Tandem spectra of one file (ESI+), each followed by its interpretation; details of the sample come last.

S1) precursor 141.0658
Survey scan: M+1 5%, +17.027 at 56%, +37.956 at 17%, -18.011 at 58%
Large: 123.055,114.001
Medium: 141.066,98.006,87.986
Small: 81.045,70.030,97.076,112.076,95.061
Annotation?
C6H9N2O2+; most likely C6H8N2O2 as [M+H]+. No structure assigned. RT = 7.9 min Energy setting: 30.
Peak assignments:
70.030: C3H4NO+ loss of C3H5NO
81.045: C4H5N2+ loss of C2H4O2
95.061: C5H7N2+ loss of CH2O2
97.076: C5H9N2+ loss of CO2
123.055: C6H7N2O+ loss of H2O
141.066: C6H9N2O2+ (precursor)

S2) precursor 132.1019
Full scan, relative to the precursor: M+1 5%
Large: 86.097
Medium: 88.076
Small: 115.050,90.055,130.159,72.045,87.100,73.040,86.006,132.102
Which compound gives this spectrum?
C6H14NO2+; most likely C6H13NO2 as [M+H]+. No structure assigned. RT = 7.6 min Energy setting: 30.
Structure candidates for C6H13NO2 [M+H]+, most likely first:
2-(propylamino)propanoic acid, CCCNC(C)C(=O)O: 0.09
Leucine, CC(C)CC(N)C(=O)O: 0.09
none of these: 0.82
Peak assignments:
72.045: C3H6NO+ loss of C3H8O
86.097: C5H12N+ loss of CH2O2
88.076: C4H10NO+ loss of C2H4O
90.055: C3H8NO2+ loss of C3H6
132.102: C6H14NO2+ (precursor)

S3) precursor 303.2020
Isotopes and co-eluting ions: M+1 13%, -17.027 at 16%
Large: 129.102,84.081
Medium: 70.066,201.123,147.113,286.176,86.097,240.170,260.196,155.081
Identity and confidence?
The ion is C13H27N4O4+. RT = 7.6 min Energy setting: 30.
Peak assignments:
70.066: C4H8N+
84.081: C5H10N+
86.097: C5H12N+
129.102: C6H13N2O+ loss of C7H14N2O3
147.113: C6H15N2O2+ loss of C7H12N2O2
155.081: C7H11N2O2+ loss of C6H16N2O2
201.123: C9H17N2O3+ loss of C4H10N2O
240.170: C12H22N3O2+ loss of CH5NO2
260.196: C12H26N3O3+ loss of HNCO
286.176: C13H24N3O4+ loss of NH3

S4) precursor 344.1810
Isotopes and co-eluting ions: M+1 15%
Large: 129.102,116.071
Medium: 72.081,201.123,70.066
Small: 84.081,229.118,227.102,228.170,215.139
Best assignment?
The ion is C15H26N3O6+. Class: Carboxylic acids and derivatives. Possibly formed in the source. RT = 7.5 min Energy setting: 30.
Peak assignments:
70.066: C4H8N+
72.081: C4H10N+
84.081: C5H10N+
116.071: C5H10NO2+
129.102: C6H13N2O+
201.123: C9H17N2O3+ loss of C6H9NO3
215.139: C10H19N2O3+ loss of C5H7NO3
227.102: C10H15N2O4+ loss of C5H11NO2
228.170: C11H22N3O2+ loss of C4H4O4
229.118: C10H17N2O4+ loss of C5H9NO2

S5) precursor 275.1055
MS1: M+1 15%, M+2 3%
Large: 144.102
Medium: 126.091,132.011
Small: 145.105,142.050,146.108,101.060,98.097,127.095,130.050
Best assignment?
Best ion formula, uncertain: C11H19N2O4S+. Another ion of the same compound would help confirm this. RT = 7.7 min Energy setting: 30.
Peak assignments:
126.091: C7H12NO+ loss of C4H7NO3S
132.011: C4H6NO2S+ loss of C7H13NO2
142.050: C6H8NO3+ loss of C5H11NOS
144.102: C7H14NO2+ loss of C4H5NO2S

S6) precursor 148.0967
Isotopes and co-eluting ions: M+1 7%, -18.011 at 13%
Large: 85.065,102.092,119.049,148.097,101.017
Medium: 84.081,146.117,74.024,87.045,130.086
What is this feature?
The ion is C6H14NO3+. RT = 7.5 min Energy setting: 30.
Peak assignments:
74.024: C2H4NO2+ loss of C4H10O
84.081: C5H10N+ loss of CH2O2 + H2O
85.065: C5H9O+ loss of CH5NO2
87.045: C4H7O2+ loss of C2H7NO
102.092: C5H12NO+ loss of CH2O2
130.086: C6H12NO2+ loss of H2O
148.097: C6H14NO3+ (precursor)

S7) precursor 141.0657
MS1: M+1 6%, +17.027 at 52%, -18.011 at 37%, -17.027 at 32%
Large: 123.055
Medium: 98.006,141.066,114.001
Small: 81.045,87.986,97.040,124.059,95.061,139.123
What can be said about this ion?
C6H9N2O2+; most likely C6H8N2O2 as [M+H]+. No structure assigned. RT = 7.7 min Energy setting: 30.
Peak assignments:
81.045: C4H5N2+ loss of C2H4O2
95.061: C5H7N2+ loss of CH2O2
97.040: C4H5N2O+ loss of C2H4O
123.055: C6H7N2O+ loss of H2O
141.066: C6H9N2O2+ (precursor)

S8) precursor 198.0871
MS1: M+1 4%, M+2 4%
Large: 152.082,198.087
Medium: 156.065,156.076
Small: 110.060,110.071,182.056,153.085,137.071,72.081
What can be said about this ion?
C8H12N3O3+; most likely C8H11N3O3 as [M+H]+. No structure assigned. RT = 7.9 min Energy setting: 30.
Structure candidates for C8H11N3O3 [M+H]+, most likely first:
3-(2-acetyl-1H-imidazol-5-yl)-2-aminopropanoic acid, CC(=O)c1ncc(CC(N)C(=O)O)[nH]1: 0.07
N-Acetylhistidine, CC(=O)NC(Cc1cnc[nH]1)C(=O)O: 0.06
none of these: 0.87
Peak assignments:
72.081: C4H10N+ loss of C4H2N2O3
110.060: C6H8NO+ loss of C2H4N2O2
110.071: C5H8N3+ loss of C3H4O3
137.071: C7H9N2O+ loss of CH3NO2
152.082: C7H10N3O+ loss of CH2O2
156.065: C7H10NO3+ loss of CH2N2
156.076: C6H10N3O2+ loss of C2H2O
182.056: C7H8N3O3+ loss of CH4
198.087: C8H12N3O3+ (precursor)

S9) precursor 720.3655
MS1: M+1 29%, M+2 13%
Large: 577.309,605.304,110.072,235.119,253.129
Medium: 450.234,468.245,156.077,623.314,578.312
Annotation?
C32H50N9O10+; most likely C32H49N9O10 as [M+H]+. No structure assigned. Class: Polypeptides. RT = 7.5 min Energy setting: 30.
Peak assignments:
110.072: C5H8N3+
156.077: C6H10N3O2+
577.309: C26H41N8O7+ loss of C6H9NO3
605.304: C27H41N8O8+ loss of C5H9NO2
623.314: C27H43N8O9+ loss of C5H7NO

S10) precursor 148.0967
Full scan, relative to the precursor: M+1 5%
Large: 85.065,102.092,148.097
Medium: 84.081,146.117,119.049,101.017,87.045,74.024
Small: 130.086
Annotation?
The ion is C6H14NO3+. RT = 7.7 min Energy setting: 30.
Peak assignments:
74.024: C2H4NO2+ loss of C4H10O
84.081: C5H10N+ loss of CH2O2 + H2O
85.065: C5H9O+ loss of CH5NO2
87.045: C4H7O2+ loss of C2H7NO
102.092: C5H12NO+ loss of CH2O2
130.086: C6H12NO2+ loss of H2O
148.097: C6H14NO3+ (precursor)

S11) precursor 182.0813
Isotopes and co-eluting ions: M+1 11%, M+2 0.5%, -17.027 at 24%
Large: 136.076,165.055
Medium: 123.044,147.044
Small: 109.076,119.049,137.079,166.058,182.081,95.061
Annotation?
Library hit: Tyrosine; C9H11NO3; [M+H]+; NC(Cc1ccc(O)cc1)C(=O)O. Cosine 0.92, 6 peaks. RT = 7.9 min Energy setting: 30.
Peak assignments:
119.049: C8H7O+ loss of CH5NO2
123.044: C7H7O2+ loss of C2H5NO
136.076: C8H10NO+ loss of CH2O2
147.044: C9H7O2+ loss of H2O + NH3
165.055: C9H9O3+ loss of NH3
182.081: C9H12NO3+ (precursor)

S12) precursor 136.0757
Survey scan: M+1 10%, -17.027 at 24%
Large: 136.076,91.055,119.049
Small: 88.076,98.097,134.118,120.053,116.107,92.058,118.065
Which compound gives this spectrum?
The ion is C8H10NO+. RT = 7.8 min Energy setting: 30.
Peak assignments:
91.055: C7H7+ loss of CH3NO
118.065: C8H8N+ loss of H2O
119.049: C8H7O+ loss of NH3
136.076: C8H10NO+ (precursor)

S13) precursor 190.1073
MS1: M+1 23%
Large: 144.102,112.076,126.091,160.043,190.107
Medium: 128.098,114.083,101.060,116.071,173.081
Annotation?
The ion is C8H16NO4+. Class: Carboxylic acids and derivatives. RT = 7.7 min Energy setting: 30.
Peak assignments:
101.060: C5H9O2+ loss of C3H7NO2
112.076: C6H10NO+ loss of C2H6O3
116.071: C5H10NO2+ loss of C3H6O2
126.091: C7H12NO+ loss of CH2O2 + H2O
144.102: C7H14NO2+ loss of CH2O2
173.081: C8H13O4+ loss of NH3
190.107: C8H16NO4+ (precursor)

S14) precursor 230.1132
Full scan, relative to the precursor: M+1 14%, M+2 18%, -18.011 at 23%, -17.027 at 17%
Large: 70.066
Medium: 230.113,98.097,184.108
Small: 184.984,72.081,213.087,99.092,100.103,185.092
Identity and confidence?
The ion is C9H16N3O4+. RT = 7.4 min Energy setting: 30.
Peak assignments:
70.066: C4H8N+ loss of C5H8N2O4
72.081: C4H10N+ loss of C5H6N2O4
98.097: C6H12N+ loss of C3H4N2O4
99.092: C5H11N2+ loss of C4H5NO4
184.108: C8H14N3O2+ loss of CH2O2
185.092: C8H13N2O3+ loss of CH3NO
213.087: C9H13N2O4+ loss of NH3
230.113: C9H16N3O4+ (precursor)

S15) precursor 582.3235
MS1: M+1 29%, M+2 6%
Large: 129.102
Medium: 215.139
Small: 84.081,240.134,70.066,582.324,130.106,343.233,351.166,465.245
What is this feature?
C26H44N7O8+; most likely C26H43N7O8 as [M+H]+. No structure assigned. RT = 7.8 min Energy setting: 30.
Structure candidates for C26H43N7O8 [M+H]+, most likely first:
CC(C)C(NC(=O)C1CCCN1C(=O)C(CCCCN)NC(=O)C(CCC(N)=O)NC(=O)C1CCC(=O)N1)C(=O)O (in silico): 0.21
none of these: 0.79
Peak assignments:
70.066: C4H8N+
84.081: C5H10N+
129.102: C6H13N2O+
215.139: C10H19N2O3+
240.134: C11H18N3O3+
582.324: C26H44N7O8+ (precursor)

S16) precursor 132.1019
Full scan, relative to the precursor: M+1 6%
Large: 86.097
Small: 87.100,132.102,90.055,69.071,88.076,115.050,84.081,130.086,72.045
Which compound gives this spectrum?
C6H14NO2+; most likely C6H13NO2 as [M+H]+. No structure assigned. Class: Carboxylic acids and derivatives. RT = 7.4 min Energy setting: 30.
Structure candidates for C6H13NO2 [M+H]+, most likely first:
Leucine, CC(C)CC(N)C(=O)O: 0.31
Isoleucine, CCC(C)C(N)C(=O)O: 0.05
none of these: 0.64
Peak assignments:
86.097: C5H12N+ loss of CH2O2
132.102: C6H14NO2+ (precursor)

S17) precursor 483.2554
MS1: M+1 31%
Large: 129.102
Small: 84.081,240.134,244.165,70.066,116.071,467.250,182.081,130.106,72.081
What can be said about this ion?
C21H35N6O7+; most likely C21H34N6O7 as [M+H]+. No structure assigned. RT = 7.5 min Energy setting: 30.
Structure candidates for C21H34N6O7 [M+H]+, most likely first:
NCCCCC(NC(=O)C(CCC(N)=O)NC(=O)C1CCC(=O)N1)C(=O)N1CCCC1C(=O)O (in silico): 0.20
none of these: 0.80
Peak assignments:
70.066: C4H8N+
72.081: C4H10N+
84.081: C5H10N+
116.071: C5H10NO2+
129.102: C6H13N2O+
182.081: C9H12NO3+
240.134: C11H18N3O3+
244.165: C11H22N3O3+

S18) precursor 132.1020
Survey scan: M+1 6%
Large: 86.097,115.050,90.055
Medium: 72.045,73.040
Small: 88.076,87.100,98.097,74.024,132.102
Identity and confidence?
C6H14NO2+; most likely C6H13NO2 as [M+H]+. No structure assigned. Class: Carboxylic acids and derivatives. RT = 7.8 min Energy setting: 30.
Peak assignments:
72.045: C3H6NO+ loss of C3H8O
74.024: C2H4NO2+ loss of C4H10
86.097: C5H12N+ loss of CH2O2
88.076: C4H10NO+ loss of C2H4O
90.055: C3H8NO2+ loss of C3H6
132.102: C6H14NO2+ (precursor)

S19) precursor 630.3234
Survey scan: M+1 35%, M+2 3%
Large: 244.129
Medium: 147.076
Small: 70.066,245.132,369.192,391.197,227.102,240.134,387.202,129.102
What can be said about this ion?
C30H44N7O8+; most likely C30H43N7O8 as [M+H]+. No structure assigned. RT = 7.4 min Energy setting: 30.
Structure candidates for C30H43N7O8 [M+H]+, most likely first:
NCCCCC(NC(=O)C1CCC(=O)N1)C(=O)NC(Cc1ccccc1)C(=O)N1CCCC1C(=O)NC(CCC(N)=O)C(=O)O (in silico): 0.23
none of these: 0.77
Peak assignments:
70.066: C4H8N+
147.076: C5H11N2O3+
227.102: C10H15N2O4+
240.134: C11H18N3O3+
244.129: C10H18N3O4+

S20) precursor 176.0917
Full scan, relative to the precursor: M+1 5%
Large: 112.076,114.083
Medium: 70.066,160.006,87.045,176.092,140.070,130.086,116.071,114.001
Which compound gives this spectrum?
C7H14NO4+; most likely C7H13NO4 as [M+H]+. No structure assigned. Class: Carboxylic acids and derivatives. RT = 7.6 min Energy setting: 30.
Peak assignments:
70.066: C4H8N+ loss of C3H6O4
87.045: C4H7O2+ loss of C3H7NO2
112.076: C6H10NO+ loss of CH2O2 + H2O
116.071: C5H10NO2+ loss of C2H4O2
130.086: C6H12NO2+ loss of CH2O2
140.070: C7H10NO2+ loss of 2 H2O
176.092: C7H14NO4+ (precursor)

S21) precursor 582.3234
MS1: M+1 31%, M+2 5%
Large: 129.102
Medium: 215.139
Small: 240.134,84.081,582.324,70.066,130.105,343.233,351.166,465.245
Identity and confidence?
C26H44N7O8+; most likely C26H43N7O8 as [M+H]+. No structure assigned. RT = 7.4 min Energy setting: 30.
Structure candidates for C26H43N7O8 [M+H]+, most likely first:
CC(C)C(NC(=O)C1CCCN1C(=O)C(CCCCN)NC(=O)C(CCC(N)=O)NC(=O)C1CCC(=O)N1)C(=O)O (in silico): 0.21
none of these: 0.79
Peak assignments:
70.066: C4H8N+
84.081: C5H10N+
129.102: C6H13N2O+
215.139: C10H19N2O3+
240.134: C11H18N3O3+
582.324: C26H44N7O8+ (precursor)

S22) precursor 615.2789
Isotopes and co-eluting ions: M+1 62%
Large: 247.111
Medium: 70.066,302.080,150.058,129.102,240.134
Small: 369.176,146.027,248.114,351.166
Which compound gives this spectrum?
C26H43N6O9S+; most likely C26H42N6O9S as [M+H]+. No structure assigned. Class: Polypeptides. RT = 7.7 min Energy setting: 30.
Structure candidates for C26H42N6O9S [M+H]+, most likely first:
CSCCC(NC(=O)C1CCCN1C(=O)C(CCC(=O)O)NC(=O)C(CCCCN)NC(=O)C1CCC(=O)N1)C(=O)O (in silico): 0.21
none of these: 0.79
Peak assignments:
70.066: C4H8N+
129.102: C6H13N2O+
146.027: C5H8NO2S+
150.058: C5H12NO2S+
240.134: C11H18N3O3+

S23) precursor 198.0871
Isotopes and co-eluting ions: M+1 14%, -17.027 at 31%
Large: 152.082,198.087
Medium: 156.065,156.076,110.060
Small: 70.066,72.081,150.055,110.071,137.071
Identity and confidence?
C8H12N3O3+; most likely C8H11N3O3 as [M+H]+. No structure assigned. Class: Carboxylic acids and derivatives. RT = 7.6 min Energy setting: 30.
Structure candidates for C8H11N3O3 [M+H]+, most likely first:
3-(2-acetyl-1H-imidazol-5-yl)-2-aminopropanoic acid, CC(=O)c1ncc(CC(N)C(=O)O)[nH]1: 0.07
N-Acetylhistidine, CC(=O)NC(Cc1cnc[nH]1)C(=O)O: 0.06
none of these: 0.87
Peak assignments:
70.066: C4H8N+ loss of C4H4N2O3
72.081: C4H10N+ loss of C4H2N2O3
110.060: C6H8NO+ loss of C2H4N2O2
110.071: C5H8N3+ loss of C3H4O3
137.071: C7H9N2O+ loss of CH3NO2
152.082: C7H10N3O+ loss of CH2O2
156.065: C7H10NO3+ loss of CH2N2
156.076: C6H10N3O2+ loss of C2H2O
198.087: C8H12N3O3+ (precursor)

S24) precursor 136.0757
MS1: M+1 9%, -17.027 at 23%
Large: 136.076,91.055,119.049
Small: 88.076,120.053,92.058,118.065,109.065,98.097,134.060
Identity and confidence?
The ion is C8H10NO+. RT = 7.5 min Energy setting: 30.
Peak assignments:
91.055: C7H7+ loss of CH3NO
118.065: C8H8N+ loss of H2O
119.049: C8H7O+ loss of NH3
136.076: C8H10NO+ (precursor)

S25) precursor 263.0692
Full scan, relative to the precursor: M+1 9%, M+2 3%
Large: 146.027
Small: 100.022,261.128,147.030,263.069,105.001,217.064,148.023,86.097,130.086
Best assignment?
C9H15N2O5S+; most likely C9H14N2O5S as [M+H]+. No structure assigned. RT = 7.8 min Energy setting: 30.
Structure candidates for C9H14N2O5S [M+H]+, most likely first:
CC(NC(=O)C1(C)NC(C(=O)O)CS1)C(=O)O (in silico): 0.19
none of these: 0.81
Peak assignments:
100.022: C4H6NS+ loss of C5H9NO5
146.027: C5H8NO2S+ loss of C4H7NO3
263.069: C9H15N2O5S+ (precursor)

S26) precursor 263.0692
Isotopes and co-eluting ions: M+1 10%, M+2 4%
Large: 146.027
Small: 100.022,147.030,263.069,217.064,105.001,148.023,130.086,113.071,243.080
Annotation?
C9H15N2O5S+; most likely C9H14N2O5S as [M+H]+. No structure assigned. RT = 7.6 min Energy setting: 30.
Structure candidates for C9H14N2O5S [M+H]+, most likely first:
CC(NC(=O)C1(C)NC(C(=O)O)CS1)C(=O)O (in silico): 0.19
none of these: 0.81
Peak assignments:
100.022: C4H6NS+ loss of C5H9NO5
146.027: C5H8NO2S+ loss of C4H7NO3
263.069: C9H15N2O5S+ (precursor)

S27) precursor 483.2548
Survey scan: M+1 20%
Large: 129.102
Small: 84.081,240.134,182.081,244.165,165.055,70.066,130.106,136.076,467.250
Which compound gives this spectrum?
C21H35N6O7+; most likely C21H34N6O7 as [M+H]+. No structure assigned. RT = 7.7 min Energy setting: 30.
Structure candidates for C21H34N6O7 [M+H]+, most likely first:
NCCCCC(NC(=O)C(CCC(N)=O)NC(=O)C1CCC(=O)N1)C(=O)N1CCCC1C(=O)O (in silico): 0.20
none of these: 0.80
Peak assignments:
70.066: C4H8N+
84.081: C5H10N+
129.102: C6H13N2O+
136.076: C8H10NO+
165.055: C9H9O3+
182.081: C9H12NO3+
240.134: C11H18N3O3+
244.165: C11H22N3O3+

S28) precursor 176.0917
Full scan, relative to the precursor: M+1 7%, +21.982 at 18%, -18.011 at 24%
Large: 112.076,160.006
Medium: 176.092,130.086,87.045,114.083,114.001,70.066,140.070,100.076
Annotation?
C7H14NO4+; most likely C7H13NO4 as [M+H]+. No structure assigned. RT = 7.4 min Energy setting: 30.
Peak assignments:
70.066: C4H8N+ loss of C3H6O4
87.045: C4H7O2+ loss of C3H7NO2
100.076: C5H10NO+ loss of C2H4O3
112.076: C6H10NO+ loss of CH2O2 + H2O
130.086: C6H12NO2+ loss of CH2O2
140.070: C7H10NO2+ loss of 2 H2O
176.092: C7H14NO4+ (precursor)

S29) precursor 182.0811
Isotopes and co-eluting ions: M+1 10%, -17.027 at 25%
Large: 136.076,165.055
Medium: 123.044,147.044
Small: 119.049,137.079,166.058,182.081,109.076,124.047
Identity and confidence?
Putatively Tyrosine (C9H11NO3, [M+H]+): NC(Cc1ccc(O)cc1)C(=O)O No standard was run, so an isomer is possible. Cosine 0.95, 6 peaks. RT = 7.7 min Energy setting: 30.
Peak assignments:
119.049: C8H7O+ loss of CH5NO2
123.044: C7H7O2+ loss of C2H5NO
136.076: C8H10NO+ loss of CH2O2
147.044: C9H7O2+ loss of H2O + NH3
165.055: C9H9O3+ loss of NH3
182.081: C9H12NO3+ (precursor)

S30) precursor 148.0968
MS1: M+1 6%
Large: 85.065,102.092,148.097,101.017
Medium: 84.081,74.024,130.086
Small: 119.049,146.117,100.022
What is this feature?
The ion is C6H14NO3+. RT = 7.9 min Energy setting: 30.
Peak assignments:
74.024: C2H4NO2+ loss of C4H10O
84.081: C5H10N+ loss of CH2O2 + H2O
85.065: C5H9O+ loss of CH5NO2
102.092: C5H12NO+ loss of CH2O2
130.086: C6H12NO2+ loss of H2O
148.097: C6H14NO3+ (precursor)

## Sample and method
Source: Mus musculus gut microbiota
MS platform: Thermo Q Exactive Orbitrap
Method: HILIC positive mode
Treatment: 13C-cellulose
Dose: 4 g/L
Material: culture medium of fecal microbiota
Time: 24 h
Sample metadata: chromatography: HILIC; SeQuant ZIC-HILIC (150 x 2.1mm, 5um)
Dataset: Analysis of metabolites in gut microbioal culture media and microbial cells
